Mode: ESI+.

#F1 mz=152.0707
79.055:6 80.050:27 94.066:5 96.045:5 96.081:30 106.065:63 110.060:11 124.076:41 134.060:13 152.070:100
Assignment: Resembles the [M+H]+ spectrum of 4-hydroxybenzaldehyde (O=Cc1ccc(O)cc1, m/z 123.0441); the precursor differs by +CH3N. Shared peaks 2, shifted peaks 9. Formula C8H9NO2, [M+H]+. The scaffold is a hypothesis. RT 461 s.
Peak formulas, by exact mass: 152.070 = C8H10NO2+ precursor; 134.060 = C8H8NO+ (H2O lost); 124.076 = C7H10NO+ (CO lost); 106.065 = C7H8N+ (CH2O2 lost); 96.081 = C6H10N+ (C2O2 lost); 80.050 = C5H6N+ (C3H4O2 lost); 79.055 = C6H7+ (C2H3NO2 lost)

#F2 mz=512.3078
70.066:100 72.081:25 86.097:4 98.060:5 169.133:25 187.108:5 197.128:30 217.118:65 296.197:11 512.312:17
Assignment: Likely formula C24H41N5O7 ([M+H]+, ion C24H42N5O7+). Confidence 0.99. RT 461 s.
Peak formulas, by exact mass: 512.312 = C24H42N5O7+ precursor; 296.197 = C15H26N3O3+; 217.118 = C9H17N2O4+; 197.128 = C10H17N2O2+; 187.108 = C8H15N2O3+; 169.133 = C9H17N2O+; 98.060 = C5H8NO+; 86.097 = C5H12N+; 72.081 = C4H10N+; 70.066 = C4H8N+

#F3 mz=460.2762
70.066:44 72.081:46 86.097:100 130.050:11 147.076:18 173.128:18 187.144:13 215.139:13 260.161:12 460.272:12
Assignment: Likely formula C20H37N5O7 ([M+H]+, ion C20H38N5O7+). Confidence 0.95. RT 462 s.
Peak formulas, by exact mass: 460.272 = C20H38N5O7+ precursor; 260.161 = C11H22N3O4+; 215.139 = C10H19N2O3+; 187.144 = C9H19N2O2+; 173.128 = C8H17N2O2+; 147.076 = C5H11N2O3+; 130.050 = C5H8NO3+; 86.097 = C5H12N+; 72.081 = C4H10N+; 70.066 = C4H8N+

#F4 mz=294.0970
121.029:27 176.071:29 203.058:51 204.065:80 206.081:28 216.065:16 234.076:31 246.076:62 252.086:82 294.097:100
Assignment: Composition C14H16NO6+; not identified further. Confidence 1.00. RT 462 s.
Peak formulas, by exact mass: 294.097 = C14H16NO6+ precursor; 252.086 = C12H14NO5+ (C2H2O lost); 246.076 = C13H12NO4+ (CH4O2 lost); 234.076 = C12H12NO4+ (C2H4O2 lost); 216.065 = C12H10NO3+ (C2H6O3 lost); 206.081 = C11H12NO3+ (C3H4O3 lost); 204.065 = C11H10NO3+ (C3H6O3 lost); 203.058 = C11H9NO3+•; 176.071 = C10H10NO2+ (C4H6O4 lost); 121.029 = C7H5O2+ (C7H11NO4 lost)

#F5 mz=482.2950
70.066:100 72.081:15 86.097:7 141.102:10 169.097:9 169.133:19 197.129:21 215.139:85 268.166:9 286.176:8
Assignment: Likely formula C23H39N5O6 ([M+H]+, ion C23H40N5O6+). Class: Polypeptides. Confidence 0.92. RT 463 s.
Peak formulas, by exact mass: 286.176 = C13H24N3O4+ (C10H16N2O2 lost); 268.166 = C13H22N3O3+; 215.139 = C10H19N2O3+; 197.129 = C10H17N2O2+; 169.133 = C9H17N2O+; 169.097 = C8H13N2O2+; 141.102 = C7H13N2O+; 86.097 = C5H12N+; 72.081 = C4H10N+; 70.066 = C4H8N+
Candidates for C23H39N5O6 [M+H]+, with the chance of each: CC(NC(=O)C(NC(=O)C1CCCN1)C(C)C)C(=O)N1CCCC1C(=O)NC(C(=O)O)C(C)C (in silico) 0.07; CC(NC(=O)C1CCCN1C(=O)C(N)C(C)C)C(=O)N1CCCC1C(=O)NC(C(=O)O)C(C)C (in silico) 0.05; something else 0.88

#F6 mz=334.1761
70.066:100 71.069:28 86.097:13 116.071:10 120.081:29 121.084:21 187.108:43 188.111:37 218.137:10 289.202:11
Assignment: Likely formula C17H23N3O4 ([M+H]+, ion C17H24N3O4+). Confidence 0.98. RT 467 s.
Peak formulas, by exact mass: 187.108 = C8H15N2O3+ (C9H9NO lost); 120.081 = C8H10N+; 116.071 = C5H10NO2+; 86.097 = C5H12N+; 70.066 = C4H8N+

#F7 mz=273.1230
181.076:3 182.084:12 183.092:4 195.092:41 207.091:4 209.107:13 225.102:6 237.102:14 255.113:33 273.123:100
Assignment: Likely formula C15H16N2O3 ([M+H]+, ion C15H17N2O3+). Class: Harmala alkaloids. Confidence 0.98. RT 468 s.
Peak formulas, by exact mass: 273.123 = C15H17N2O3+ precursor; 255.113 = C15H15N2O2+ (H2O lost); 237.102 = C15H13N2O+ (2 H2O lost); 225.102 = C14H13N2O+ (CH4O2 lost); 209.107 = C14H13N2+ (CH2O2 + H2O lost); 207.091 = C14H11N2+ (CH6O3 lost); 195.092 = C13H11N2+ (C2H6O3 lost); 183.092 = C12H11N2+ (C3H6O3 lost); 182.084 = C12H10N2+•; 181.076 = C12H9N2+ (C3H8O3 lost)
Candidates for C15H16N2O3 [M+H]+, with the chance of each: OCC(O)C(O)Cc1nccc2c1[nH]c1ccccc12 (in silico) 0.19; 4-(9H-Pyrido[3,4-b]indol-1-yl)-1,2,4-butanetriol, OCC(O)CC(O)c1nccc2c1[nH]c1ccccc12 0.04; something else 0.77

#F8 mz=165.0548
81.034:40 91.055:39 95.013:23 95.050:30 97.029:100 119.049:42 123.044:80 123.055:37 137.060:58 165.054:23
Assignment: Composition C9H9O3+; not identified further. Confidence 1.00. RT 470 s.
Peak formulas, by exact mass: 165.054 = C9H9O3+ precursor; 137.060 = C8H9O2+ (CO lost); 123.044 = C7H7O2+ (C2H2O lost); 119.049 = C8H7O+ (CH2O2 lost); 97.029 = C5H5O2+ (C4H4O lost); 95.050 = C6H7O+ (C3H2O2 lost); 95.013 = C5H3O2+ (C4H6O lost); 91.055 = C7H7+ (C2H2O3 lost); 81.034 = C5H5O+ (C4H4O2 lost)

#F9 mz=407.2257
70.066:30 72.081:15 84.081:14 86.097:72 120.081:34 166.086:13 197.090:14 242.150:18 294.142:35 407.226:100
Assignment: Likely formula C18H32N4O5 ([M+Na]+, ion C18H32N4NaO5+). Confidence 0.90. RT 473 s.
Peak formulas, by exact mass: 407.226 = C18H32N4NaO5+ precursor; 294.142 = C12H21N3NaO4+ (C6H11NO lost); 242.150 = C11H20N3O3+ (C7H12NNaO2 lost); 197.090 = C7H14N2NaO3+; 166.086 = C9H12NO2+; 120.081 = C8H10N+; 86.097 = C5H12N+; 84.081 = C5H10N+; 72.081 = C4H10N+; 70.066 = C4H8N+

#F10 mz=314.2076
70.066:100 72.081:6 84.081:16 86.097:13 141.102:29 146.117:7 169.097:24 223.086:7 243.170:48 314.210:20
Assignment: Likely formula C15H27N3O4 ([M+H]+, ion C15H28N3O4+). Class: Polypeptides. Confidence 0.95. RT 474 s.
Peak formulas, by exact mass: 314.210 = C15H28N3O4+ precursor; 243.170 = C12H23N2O3+ (C3H5NO lost); 169.097 = C8H13N2O2+ (C7H15NO2 lost); 146.117 = C7H16NO2+ (C8H12N2O2 lost); 141.102 = C7H13N2O+ (C8H15NO3 lost); 86.097 = C5H12N+; 84.081 = C5H10N+; 72.081 = C4H10N+; 70.066 = C4H8N+

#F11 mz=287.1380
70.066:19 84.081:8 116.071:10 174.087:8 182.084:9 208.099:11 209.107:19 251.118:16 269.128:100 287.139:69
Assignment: Likely formula C16H18N2O3 ([M+H]+, ion C16H19N2O3+). Class: Harmala alkaloids. Confidence 0.94. RT 474 s.
Peak formulas, by exact mass: 287.139 = C16H19N2O3+ precursor; 269.128 = C16H17N2O2+ (H2O lost); 251.118 = C16H15N2O+ (2 H2O lost); 209.107 = C14H13N2+ (C2H6O3 lost); 208.099 = C14H12N2+•; 116.071 = C5H10NO2+ (C11H9NO lost); 84.081 = C5H10N+; 70.066 = C4H8N+

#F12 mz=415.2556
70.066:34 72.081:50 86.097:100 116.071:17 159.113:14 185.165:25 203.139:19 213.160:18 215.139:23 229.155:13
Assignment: Likely formula C19H34N4O6 ([M+H]+, ion C19H35N4O6+). Confidence 0.97. RT 475 s.
Peak formulas, by exact mass: 229.155 = C11H21N2O3+ (C8H14N2O3 lost); 215.139 = C10H19N2O3+; 213.160 = C11H21N2O2+; 203.139 = C9H19N2O3+; 185.165 = C10H21N2O+; 159.113 = C7H15N2O2+; 116.071 = C5H10NO2+; 86.097 = C5H12N+; 72.081 = C4H10N+; 70.066 = C4H8N+

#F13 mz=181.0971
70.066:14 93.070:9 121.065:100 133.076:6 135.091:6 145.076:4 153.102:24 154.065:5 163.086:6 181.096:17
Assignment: Composition C9H13N2O2+; not identified further. Confidence 1.00. RT 476 s.
Peak formulas, by exact mass: 181.096 = C9H13N2O2+ precursor; 163.086 = C9H11N2O+ (H2O lost); 153.102 = C8H13N2O+ (CO lost); 145.076 = C9H9N2+ (2 H2O lost); 135.091 = C8H11N2+ (CH2O2 lost); 133.076 = C8H9N2+ (CH4O2 lost); 121.065 = C8H9O+ (CH4N2O lost); 93.070 = C7H9+ (C2H4N2O2 lost); 70.066 = C4H8N+ (C5H5NO2 lost)

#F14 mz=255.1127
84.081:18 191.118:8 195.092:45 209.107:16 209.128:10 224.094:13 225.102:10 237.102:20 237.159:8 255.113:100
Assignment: Likely formula C15H14N2O2 ([M+H]+, ion C15H15N2O2+). Confidence 0.92. RT 481 s.
Peak formulas, by exact mass: 255.113 = C15H15N2O2+ precursor; 237.102 = C15H13N2O+ (H2O lost); 225.102 = C14H13N2O+ (CH2O lost); 224.094 = C14H12N2O+•; 209.107 = C14H13N2+ (CH2O2 lost); 195.092 = C13H11N2+ (C2H4O2 lost); 84.081 = C5H10N+ (C10H5NO2 lost)
Candidates, with the chance of each: 3-benzo[g]quinoxalin-3-ylpropane-1,2-diol, OCC(O)Cc1cnc2cc3ccccc3cc2n1 as [M+H]+ 0.12; 4-(9H-Pyrido[3,4-b]indol-1-yl)-1,2,4-butanetriol, OCC(O)CC(O)c1nccc2c1[nH]c1ccccc12 as [M+H-H2O]+ 0.03; something else 0.85

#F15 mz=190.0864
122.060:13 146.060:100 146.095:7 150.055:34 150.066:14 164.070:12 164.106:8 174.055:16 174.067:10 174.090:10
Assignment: Composition C11H12NO2+; not identified further. Confidence 1.00. RT 487 s.
Peak formulas, by exact mass: 174.055 = C10H8NO2+ (CH4 lost); 164.070 = C9H10NO2+ (C2H2 lost); 150.055 = C8H8NO2+ (C3H4 lost); 146.060 = C9H8NO+ (C2H4O lost); 122.060 = C7H8NO+ (C4H4O lost)

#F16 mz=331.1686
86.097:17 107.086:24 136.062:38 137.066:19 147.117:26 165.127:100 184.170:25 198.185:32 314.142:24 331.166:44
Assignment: Composition C15H27N2O4S+; not identified further. Confidence 0.99. RT 492 s.
Peak formulas, by exact mass: 331.166 = C15H27N2O4S+ precursor; 314.142 = C15H24NO4S+ (NH3 lost); 198.185 = C12H24NO+ (C3H3NO3S lost); 184.170 = C11H22NO+ (C4H5NO3S lost); 165.127 = C11H17O+ (C4H10N2O3S lost); 147.117 = C11H15+ (C4H12N2O4S lost); 107.086 = C8H11+; 86.097 = C5H12N+

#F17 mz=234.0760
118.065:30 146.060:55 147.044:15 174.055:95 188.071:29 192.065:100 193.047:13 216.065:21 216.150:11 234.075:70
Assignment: Composition C12H12NO4+; not identified further. Confidence 1.00. RT 493 s.
Peak formulas, by exact mass: 234.075 = C12H12NO4+ precursor; 216.065 = C12H10NO3+ (H2O lost); 192.065 = C10H10NO3+ (C2H2O lost); 188.071 = C11H10NO2+ (CH2O2 lost); 174.055 = C10H8NO2+ (C2H4O2 lost); 147.044 = C9H7O2+ (C3H5NO2 lost); 146.060 = C9H8NO+ (C3H4O3 lost); 118.065 = C8H8N+ (C4H4O4 lost)

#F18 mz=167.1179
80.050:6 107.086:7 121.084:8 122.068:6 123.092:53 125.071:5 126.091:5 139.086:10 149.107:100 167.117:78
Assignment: Likely formula C9H14N2O ([M+H]+, ion C9H15N2O+). Confidence 0.83. RT 493 s.
Peak formulas, by exact mass: 167.117 = C9H15N2O+ precursor; 149.107 = C9H13N2+ (H2O lost); 139.086 = C7H11N2O+ (C2H4 lost); 126.091 = C7H12NO+ (C2H3N lost); 125.071 = C6H9N2O+ (C3H6 lost); 123.092 = C7H11N2+ (C2H4O lost); 107.086 = C8H11+ (CH4N2O lost); 80.050 = C5H6N+ (C4H9NO lost)

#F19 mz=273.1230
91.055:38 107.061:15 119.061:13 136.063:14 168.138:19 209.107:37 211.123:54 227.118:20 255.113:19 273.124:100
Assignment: Likely formula C15H16N2O3 ([M+H]+, ion C15H17N2O3+). Confidence 0.98. RT 495 s.
Peak formulas, by exact mass: 273.124 = C15H17N2O3+ precursor; 255.113 = C15H15N2O2+ (H2O lost); 227.118 = C14H15N2O+ (CH2O2 lost); 211.123 = C14H15N2+ (CH2O3 lost); 209.107 = C14H13N2+ (CH2O2 + H2O lost); 136.063 = C7H8N2O+•; 119.061 = C7H7N2+ (C8H10O3 lost); 107.061 = C6H7N2+ (C9H10O3 lost); 91.055 = C7H7+ (C8H10N2O3 lost)

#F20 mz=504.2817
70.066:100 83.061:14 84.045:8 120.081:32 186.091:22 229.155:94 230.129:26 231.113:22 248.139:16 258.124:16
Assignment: Likely formula C25H37N5O6 ([M+H]+, ion C25H38N5O6+). Confidence 0.97. RT 495 s.
Peak formulas, by exact mass: 258.124 = C14H16N3O2+; 248.139 = C13H18N3O2+; 231.113 = C13H15N2O2+; 230.129 = C13H16N3O+; 229.155 = C11H21N2O3+; 186.091 = C12H12NO+; 120.081 = C8H10N+; 84.045 = C4H6NO+; 83.061 = C4H7N2+; 70.066 = C4H8N+

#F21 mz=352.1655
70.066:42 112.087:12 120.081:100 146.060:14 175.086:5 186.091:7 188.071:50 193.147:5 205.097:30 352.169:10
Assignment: [M+H]+ of C20H21N3O3: H-phe-trp-oh, NC(Cc1ccccc1)C(=O)NC(Cc1c[nH]c2ccccc12)C(=O)O, or an isomer much like it. Class: Carboxylic acids and derivatives. Confidence 0.94. RT 496 s.
Peak formulas, by exact mass: 352.169 = C20H22N3O3+ precursor; 205.097 = C11H13N2O2+ (C9H9NO lost); 188.071 = C11H10NO2+ (C9H12N2O lost); 186.091 = C12H12NO+ (C8H10N2O2 lost); 175.086 = C10H11N2O+ (C10H11NO2 lost); 146.060 = C9H8NO+; 120.081 = C8H10N+; 112.087 = C5H10N3+; 70.066 = C4H8N+
Candidates for C20H21N3O3 [M+H]+, with the chance of each: H-phe-trp-oh, NC(Cc1ccccc1)C(=O)NC(Cc1c[nH]c2ccccc12)C(=O)O 0.94; something else 0.06

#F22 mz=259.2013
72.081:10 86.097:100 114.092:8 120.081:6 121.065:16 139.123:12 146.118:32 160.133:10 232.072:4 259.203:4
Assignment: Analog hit: H-Leu-Ile-OH | CCC(C)C(NC(=O)C(N)CC(C)C)C(=O)O | [M+H]+ | delta +14.0157 | +CH2. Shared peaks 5, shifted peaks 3. So [M+H]+ of C13H26N2O3. The formula is firmer than the structure. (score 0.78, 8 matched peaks). RT 497 s.
Peak formulas, by exact mass: 259.203 = C13H27N2O3+ precursor; 160.133 = C8H18NO2+ (C5H9NO lost); 146.118 = C7H16NO2+ (C6H11NO lost); 120.081 = C8H10N+ (C5H17NO3 lost); 86.097 = C5H12N+ (C8H15NO3 lost); 72.081 = C4H10N+ (C9H17NO3 lost)

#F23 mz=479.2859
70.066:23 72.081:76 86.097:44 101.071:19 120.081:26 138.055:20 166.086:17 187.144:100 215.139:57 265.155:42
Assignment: Likely formula C24H38N4O6 ([M+H]+, ion C24H39N4O6+). Class: Polypeptides. Confidence 0.98. RT 498 s.
Peak formulas, by exact mass: 265.155 = C14H21N2O3+; 215.139 = C10H19N2O3+; 187.144 = C9H19N2O2+; 166.086 = C9H12NO2+; 138.055 = C7H8NO2+; 120.081 = C8H10N+; 101.071 = C4H9N2O+; 86.097 = C5H12N+; 72.081 = C4H10N+; 70.066 = C4H8N+

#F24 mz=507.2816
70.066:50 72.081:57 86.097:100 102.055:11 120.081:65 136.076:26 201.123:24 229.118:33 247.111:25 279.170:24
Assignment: Likely formula C25H38N4O7 ([M+H]+, ion C25H39N4O7+). Class: Polypeptides. Confidence 0.94. RT 500 s.
Peak formulas, by exact mass: 279.170 = C15H23N2O3+; 247.111 = C16H13N3+•; 229.118 = C10H17N2O4+; 201.123 = C9H17N2O3+; 136.076 = C8H10NO+; 120.081 = C8H10N+; 102.055 = C4H8NO2+; 86.097 = C5H12N+; 72.081 = C4H10N+; 70.066 = C4H8N+

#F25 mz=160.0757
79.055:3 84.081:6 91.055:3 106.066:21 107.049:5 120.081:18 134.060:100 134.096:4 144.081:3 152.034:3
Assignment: Composition C10H10NO+; not identified further. Confidence 1.00. RT 500 s.
Peak formulas, by exact mass: 134.060 = C8H8NO+ (C2H2 lost); 107.049 = C7H7O+ (C3H3N lost); 106.066 = C7H8N+ (C3H2O lost)

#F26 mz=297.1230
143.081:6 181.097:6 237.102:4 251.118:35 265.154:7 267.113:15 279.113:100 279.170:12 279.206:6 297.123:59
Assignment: Likely formula C17H16N2O3 ([M+H]+, ion C17H17N2O3+). Confidence 0.82. RT 503 s.
Peak formulas, by exact mass: 297.123 = C17H17N2O3+ precursor; 279.113 = C17H15N2O2+ (H2O lost); 267.113 = C16H15N2O2+ (CH2O lost); 251.118 = C16H15N2O+ (CH2O2 lost); 237.102 = C15H13N2O+ (C2H4O2 lost); 181.097 = C9H13N2O2+ (C8H4O lost); 143.081 = C6H11N2O2+ (C11H6O lost)

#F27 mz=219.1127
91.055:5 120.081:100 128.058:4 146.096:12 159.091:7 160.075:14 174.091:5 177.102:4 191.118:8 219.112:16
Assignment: Likely formula C12H14N2O2 ([M+H]+, ion C12H15N2O2+). Class: Carboxylic acids and derivatives. Confidence 0.87. RT 503 s.
Peak formulas, by exact mass: 219.112 = C12H15N2O2+ precursor; 191.118 = C11H15N2O+ (CO lost); 174.091 = C11H12NO+ (CH3NO lost); 160.075 = C10H10NO+ (C2H5NO lost); 159.091 = C10H11N2+ (C2H4O2 lost); 146.096 = C10H12N+ (C2H3NO2 lost); 120.081 = C8H10N+ (C4H5NO2 lost); 91.055 = C7H7+ (C5H8N2O2 lost)
Candidates for C12H14N2O2 [M+H]+, with the chance of each: Cyclo(L-Phe-Ala), CC1NC(=O)C(Cc2ccccc2)NC1=O 0.31; something else 0.69

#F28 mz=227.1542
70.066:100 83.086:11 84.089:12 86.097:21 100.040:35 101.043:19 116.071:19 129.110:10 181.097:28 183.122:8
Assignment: Composition C15H19N2+; not identified further. Confidence 0.91. RT 504 s.
Peak formulas, by exact mass: 86.097 = C5H12N+ (C10H7N lost); 83.086 = C6H11+ (C9H8N2 lost); 70.066 = C4H8N+ (C11H11N lost)

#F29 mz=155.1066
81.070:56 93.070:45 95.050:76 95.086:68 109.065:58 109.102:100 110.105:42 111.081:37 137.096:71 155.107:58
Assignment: Formula only (level 4): ion C9H15O2+; adduct uncertain. RT 505 s.
Peak formulas, by exact mass: 155.107 = C9H15O2+ precursor; 137.096 = C9H13O+ (H2O lost); 111.081 = C7H11O+ (C2H4O lost); 109.102 = C8H13+ (CH2O2 lost); 109.065 = C7H9O+ (C2H6O lost); 95.086 = C7H11+ (C2H4O2 lost); 95.050 = C6H7O+ (C3H8O lost); 93.070 = C7H9+ (C2H6O2 lost); 81.070 = C6H9+ (C3H6O2 lost)

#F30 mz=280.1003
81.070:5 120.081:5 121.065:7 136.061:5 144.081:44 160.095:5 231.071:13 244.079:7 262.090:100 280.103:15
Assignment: Ion formula probably C14H18NO3S+. Confidence 0.61. RT 505 s.
Peak formulas, by exact mass: 280.103 = C14H18NO3S+ precursor; 262.090 = C14H16NO2S+ (H2O lost); 244.079 = C14H14NOS+ (2 H2O lost); 231.071 = C13H13NOS+•; 144.081 = C10H10N+ (C4H8O3S lost); 121.065 = C8H9O+ (C6H9NO2S lost); 120.081 = C8H10N+ (C6H8O3S lost); 81.070 = C6H9+ (C8H9NO3S lost)

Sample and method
Acquired on: Q Exactive
Preparation in this study: Agar plate cultures extracted with ethyl acetate, dried, redissolved in methanol; Vanquish UHPLC, C18 column, water/acetonitrile with formic acid gradient, Q Exactive Orbitrap, mixed polarity mode.
Run type: medium control
Medium: modified maltose-yeast extract-malt extract agar
Study: Metabolomics of plant pathogen Streptomyces sp. 11-1-2
Tags: Streptomyces, Phytotoxin, Plant pathogen, metabolomics
